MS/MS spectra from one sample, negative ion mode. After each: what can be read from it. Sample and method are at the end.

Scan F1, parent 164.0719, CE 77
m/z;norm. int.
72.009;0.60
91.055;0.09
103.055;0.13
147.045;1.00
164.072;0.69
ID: Phenylalanine, NC(Cc1ccccc1)C(=O)O; C9H11NO2, [M-H]-. No standard was run. Likely class: Carboxylic acids and derivatives. Eluted at 4.8 min.
Possible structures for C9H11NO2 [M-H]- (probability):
  Phenylalanine, NC(Cc1ccccc1)C(=O)O, p=0.97
  none of these, p=0.03
Fragment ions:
  72.009 C2H2NO2- (loss of C7H8)
  91.055 C7H7- (loss of C2H3NO2)
  103.055 C8H7- (loss of CH3NO2)
  147.045 C9H7O2- (loss of NH3)
  164.072 C9H10NO2- precursor

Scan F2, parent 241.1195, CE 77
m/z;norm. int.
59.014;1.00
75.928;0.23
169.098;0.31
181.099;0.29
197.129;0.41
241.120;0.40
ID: The ion is C11H17N2O4-. Eluted at 4.6 min.
Fragment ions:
  59.014 C2H3O2-
  169.098 C8H13N2O2- (loss of C3H4O2)
  181.099 C9H13N2O2- (loss of C2H4O2)
  197.129 C10H17N2O2- (loss of CO2)
  241.120 C11H17N2O4- precursor

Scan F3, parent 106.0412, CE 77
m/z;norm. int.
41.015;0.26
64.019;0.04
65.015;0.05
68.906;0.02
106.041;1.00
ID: Ion C5H4N3-, likely [M-H]- of C5H5N3; structure open. Eluted at 4.6 min.
Possible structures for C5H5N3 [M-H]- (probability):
  5-ethynyl-1H-imidazol-2-amine, C#Cc1cnc(N)[nH]1, p=0.11
  CC(CC#N)=NC#N (in silico), p=0.04
  none of these, p=0.85
Fragment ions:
  64.019 C4H2N- (loss of CH2N2)
  65.015 C3HN2- (loss of C2H3N)
  106.041 C5H4N3- precursor

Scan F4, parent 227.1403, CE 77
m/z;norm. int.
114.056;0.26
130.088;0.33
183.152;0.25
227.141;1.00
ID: The ion is C11H19N2O3-. Eluted at 4.7 min.
Fragment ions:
  114.056 C5H8NO2-
  130.088 C6H12NO2- (loss of C5H7NO)
  227.141 C11H19N2O3- precursor

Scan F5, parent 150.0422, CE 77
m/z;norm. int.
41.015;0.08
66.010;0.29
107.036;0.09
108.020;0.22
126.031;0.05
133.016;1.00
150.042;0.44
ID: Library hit: guanine; C5H5N5O; [M-H]-; Nc1nc(=O)c2[nH]cnc2[nH]1. Eluted at 4.8 min.
Fragment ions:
  107.036 C4H3N4- (loss of HNCO)
  108.020 C4H2N3O- (loss of CH2N2)
  150.042 C5H4N5O- precursor

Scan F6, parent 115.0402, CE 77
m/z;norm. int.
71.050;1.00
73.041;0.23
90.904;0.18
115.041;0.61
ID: Ion C5H7O3-, likely [M-H]- of C5H8O3; structure open. Eluted at 4.7 min.
Possible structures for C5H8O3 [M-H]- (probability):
  3-Oxopentanoic acid, CCC(=O)CC(=O)O, p=0.30
  5-oxopentanoate, O=CCCCC(=O)O, p=0.08
  alpha-Ketoisovaleric acid, CC(C)C(=O)C(=O)O, p=0.04
  none of these, p=0.58
Fragment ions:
  71.050 C4H7O- (loss of CO2)
  115.041 C5H7O3- precursor

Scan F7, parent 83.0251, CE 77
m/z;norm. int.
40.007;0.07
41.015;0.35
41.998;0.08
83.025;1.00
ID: Ion C3H3N2O-, likely [M-H]- of C3H4N2O; structure open. Eluted at 4.8 min.
Possible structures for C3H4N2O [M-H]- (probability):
  N-cyanoacetamide, CC(=O)NC#N, p=0.24
  none of these, p=0.76
Fragment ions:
  41.998 CNO- (loss of C2H3N)
  83.025 C3H3N2O- precursor

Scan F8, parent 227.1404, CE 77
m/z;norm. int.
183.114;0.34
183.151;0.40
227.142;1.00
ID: The ion is C11H19N2O3-. Eluted at 4.8 min.
Fragment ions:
  183.114 C9H15N2O2- (loss of C2H4O)
  183.151 C10H19N2O- (loss of CO2)
  227.142 C11H19N2O3- precursor

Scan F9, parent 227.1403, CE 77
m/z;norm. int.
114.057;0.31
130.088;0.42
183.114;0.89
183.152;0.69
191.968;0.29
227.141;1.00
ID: The ion is C11H19N2O3-. Eluted at 4.9 min.
Fragment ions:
  114.057 C5H8NO2-
  130.088 C6H12NO2- (loss of C5H7NO)
  183.114 C9H15N2O2- (loss of C2H4O)
  227.141 C11H19N2O3- precursor

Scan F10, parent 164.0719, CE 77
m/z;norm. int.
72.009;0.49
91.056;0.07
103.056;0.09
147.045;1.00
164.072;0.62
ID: Phenylalanine, NC(Cc1ccccc1)C(=O)O; C9H11NO2, [M-H]-. No standard was run. Likely class: Carboxylic acids and derivatives. Eluted at 4.8 min.
Possible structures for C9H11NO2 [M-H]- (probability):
  Phenylalanine, NC(Cc1ccccc1)C(=O)O, p=0.97
  none of these, p=0.03
Fragment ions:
  72.009 C2H2NO2- (loss of C7H8)
  91.056 C7H7- (loss of C2H3NO2)
  103.056 C8H7- (loss of CH3NO2)
  147.045 C9H7O2- (loss of NH3)
  164.072 C9H10NO2- precursor

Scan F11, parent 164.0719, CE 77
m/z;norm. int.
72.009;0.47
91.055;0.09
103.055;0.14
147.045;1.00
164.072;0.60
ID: Phenylalanine, NC(Cc1ccccc1)C(=O)O; C9H11NO2, [M-H]-. No standard was run. Likely class: Carboxylic acids and derivatives. Eluted at 5.0 min.
Possible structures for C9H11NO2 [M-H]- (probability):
  Phenylalanine, NC(Cc1ccccc1)C(=O)O, p=0.97
  none of these, p=0.03
Fragment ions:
  72.009 C2H2NO2- (loss of C7H8)
  91.055 C7H7- (loss of C2H3NO2)
  103.055 C8H7- (loss of CH3NO2)
  147.045 C9H7O2- (loss of NH3)
  164.072 C9H10NO2- precursor

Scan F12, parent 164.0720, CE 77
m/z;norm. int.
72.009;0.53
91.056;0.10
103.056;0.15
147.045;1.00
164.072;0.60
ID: Phenylalanine, NC(Cc1ccccc1)C(=O)O; C9H11NO2, [M-H]-. No standard was run. Eluted at 5.0 min.
Possible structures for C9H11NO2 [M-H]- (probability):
  Phenylalanine, NC(Cc1ccccc1)C(=O)O, p=0.97
  none of these, p=0.03
Fragment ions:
  72.009 C2H2NO2- (loss of C7H8)
  91.056 C7H7- (loss of C2H3NO2)
  103.056 C8H7- (loss of CH3NO2)
  147.045 C9H7O2- (loss of NH3)
  164.072 C9H10NO2- precursor

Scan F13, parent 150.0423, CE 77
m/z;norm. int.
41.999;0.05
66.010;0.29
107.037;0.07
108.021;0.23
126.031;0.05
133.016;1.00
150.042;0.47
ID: The ion is C5H4N5O-. Eluted at 4.9 min.
Fragment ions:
  41.999 CNO-
  107.037 C4H3N4- (loss of HNCO)
  108.021 C4H2N3O- (loss of CH2N2)
  150.042 C5H4N5O- precursor

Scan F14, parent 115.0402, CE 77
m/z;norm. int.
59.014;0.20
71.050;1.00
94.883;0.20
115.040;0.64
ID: Ion C5H7O3-, likely [M-H]- of C5H8O3; structure open. Eluted at 4.8 min.
Possible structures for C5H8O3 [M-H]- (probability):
  3-Oxopentanoic acid, CCC(=O)CC(=O)O, p=0.30
  5-oxopentanoate, O=CCCCC(=O)O, p=0.07
  3-hydroxypent-2-enoic acid, CCC(O)=CC(=O)O, p=0.07
  none of these, p=0.56
Fragment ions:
  59.014 C2H3O2- (loss of C3H4O)
  71.050 C4H7O- (loss of CO2)
  115.040 C5H7O3- precursor

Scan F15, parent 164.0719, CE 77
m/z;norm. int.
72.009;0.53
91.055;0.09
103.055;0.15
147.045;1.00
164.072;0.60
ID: Phenylalanine, NC(Cc1ccccc1)C(=O)O; C9H11NO2, [M-H]-. No standard was run. Eluted at 4.9 min.
Possible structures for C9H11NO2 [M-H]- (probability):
  Phenylalanine, NC(Cc1ccccc1)C(=O)O, p=0.97
  none of these, p=0.03
Fragment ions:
  72.009 C2H2NO2- (loss of C7H8)
  91.055 C7H7- (loss of C2H3NO2)
  103.055 C8H7- (loss of CH3NO2)
  147.045 C9H7O2- (loss of NH3)
  164.072 C9H10NO2- precursor

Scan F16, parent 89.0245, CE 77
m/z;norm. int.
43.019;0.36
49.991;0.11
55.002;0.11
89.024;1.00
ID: The ion is C3H5O3-. May be an in-source fragment. Eluted at 4.9 min.
Fragment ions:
  43.019 C2H3O- (loss of CH2O2)
  89.024 C3H5O3- precursor

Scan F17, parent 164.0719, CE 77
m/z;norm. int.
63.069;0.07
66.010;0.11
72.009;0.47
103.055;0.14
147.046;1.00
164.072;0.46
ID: Phenylalanine, NC(Cc1ccccc1)C(=O)O; C9H11NO2, [M-H]-. No standard was run. Likely class: Carboxylic acids and derivatives. Eluted at 4.7 min.
Possible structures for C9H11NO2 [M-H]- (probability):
  Phenylalanine, NC(Cc1ccccc1)C(=O)O, p=0.96
  none of these, p=0.04
Fragment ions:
  72.009 C2H2NO2- (loss of C7H8)
  103.055 C8H7- (loss of CH3NO2)
  147.046 C9H7O2- (loss of NH3)
  164.072 C9H10NO2- precursor

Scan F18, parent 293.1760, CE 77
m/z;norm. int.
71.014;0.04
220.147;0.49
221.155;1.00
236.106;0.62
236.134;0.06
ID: The ion is best explained as C17H25O4-. Eluted at 4.8 min.
Fragment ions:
  71.014 C3H3O2-
  220.147 C14H20O2-•
  221.155 C14H21O2- (loss of C3H4O2)
  236.106 C13H16O4-•

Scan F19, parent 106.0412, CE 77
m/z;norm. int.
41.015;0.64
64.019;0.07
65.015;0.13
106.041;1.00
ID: Ion C5H4N3-, likely [M-H]- of C5H5N3; structure open. Eluted at 4.7 min.
Possible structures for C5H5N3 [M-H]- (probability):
  5-ethynyl-1H-imidazol-2-amine, C#Cc1cnc(N)[nH]1, p=0.11
  CC(CC#N)=NC#N (in silico), p=0.04
  none of these, p=0.85
Fragment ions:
  64.019 C4H2N- (loss of CH2N2)
  65.015 C3HN2- (loss of C2H3N)
  106.041 C5H4N3- precursor

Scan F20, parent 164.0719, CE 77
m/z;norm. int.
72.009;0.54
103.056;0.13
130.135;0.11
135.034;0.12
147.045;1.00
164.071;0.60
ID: Phenylalanine, NC(Cc1ccccc1)C(=O)O; C9H11NO2, [M-H]-. No standard was run. Eluted at 4.6 min.
Possible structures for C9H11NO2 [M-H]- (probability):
  Phenylalanine, NC(Cc1ccccc1)C(=O)O, p=0.96
  none of these, p=0.04
Fragment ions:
  72.009 C2H2NO2- (loss of C7H8)
  103.056 C8H7- (loss of CH3NO2)
  147.045 C9H7O2- (loss of NH3)
  164.071 C9H10NO2- precursor

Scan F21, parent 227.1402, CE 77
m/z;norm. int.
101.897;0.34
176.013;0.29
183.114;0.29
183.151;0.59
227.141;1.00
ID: The ion is C11H19N2O3-. Eluted at 4.7 min.
Fragment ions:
  183.114 C9H15N2O2- (loss of C2H4O)
  183.151 C10H19N2O- (loss of CO2)
  227.141 C11H19N2O3- precursor

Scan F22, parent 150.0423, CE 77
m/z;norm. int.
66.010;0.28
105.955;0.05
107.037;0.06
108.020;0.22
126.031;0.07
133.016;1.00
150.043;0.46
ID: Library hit: guanine; C5H5N5O; [M-H]-; n1c[nH]c2c(=O)nc(N)[nH]c12. Eluted at 4.8 min.
Fragment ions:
  107.037 C4H3N4- (loss of HNCO)
  108.020 C4H2N3O- (loss of CH2N2)
  150.043 C5H4N5O- precursor

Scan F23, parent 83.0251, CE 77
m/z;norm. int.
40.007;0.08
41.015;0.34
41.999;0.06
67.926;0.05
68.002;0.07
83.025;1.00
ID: Ion C3H3N2O-, likely [M-H]- of C3H4N2O; structure open. Eluted at 4.8 min.
Possible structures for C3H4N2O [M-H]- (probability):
  N-cyanoacetamide, CC(=O)NC#N, p=0.43
  none of these, p=0.57
Fragment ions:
  41.999 CNO- (loss of C2H3N)
  68.002 C2N2O-•
  83.025 C3H3N2O- precursor

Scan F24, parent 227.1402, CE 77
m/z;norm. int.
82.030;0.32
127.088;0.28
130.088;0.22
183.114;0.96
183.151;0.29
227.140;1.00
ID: The ion is C11H19N2O3-. Eluted at 4.9 min.
Fragment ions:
  82.030 C4H4NO-
  127.088 C6H11N2O-
  130.088 C6H12NO2- (loss of C5H7NO)
  183.114 C9H15N2O2- (loss of C2H4O)
  183.151 C10H19N2O- (loss of CO2)
  227.140 C11H19N2O3- precursor

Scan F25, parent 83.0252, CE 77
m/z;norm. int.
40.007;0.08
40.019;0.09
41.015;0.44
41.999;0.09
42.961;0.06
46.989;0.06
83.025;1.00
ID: The ion is C3H3N2O-. Eluted at 4.7 min.
Fragment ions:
  40.019 C2H2N- (loss of HNCO)
  41.999 CNO- (loss of C2H3N)
  83.025 C3H3N2O- precursor

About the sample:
Source: Escherichia coli
Mass spectrometer: Thermo Orbitrap Exploris 240
Time: 0 h
Material: bacterial cell pellet
Dose: 4x MIC
Strain: clinical isolate
Study: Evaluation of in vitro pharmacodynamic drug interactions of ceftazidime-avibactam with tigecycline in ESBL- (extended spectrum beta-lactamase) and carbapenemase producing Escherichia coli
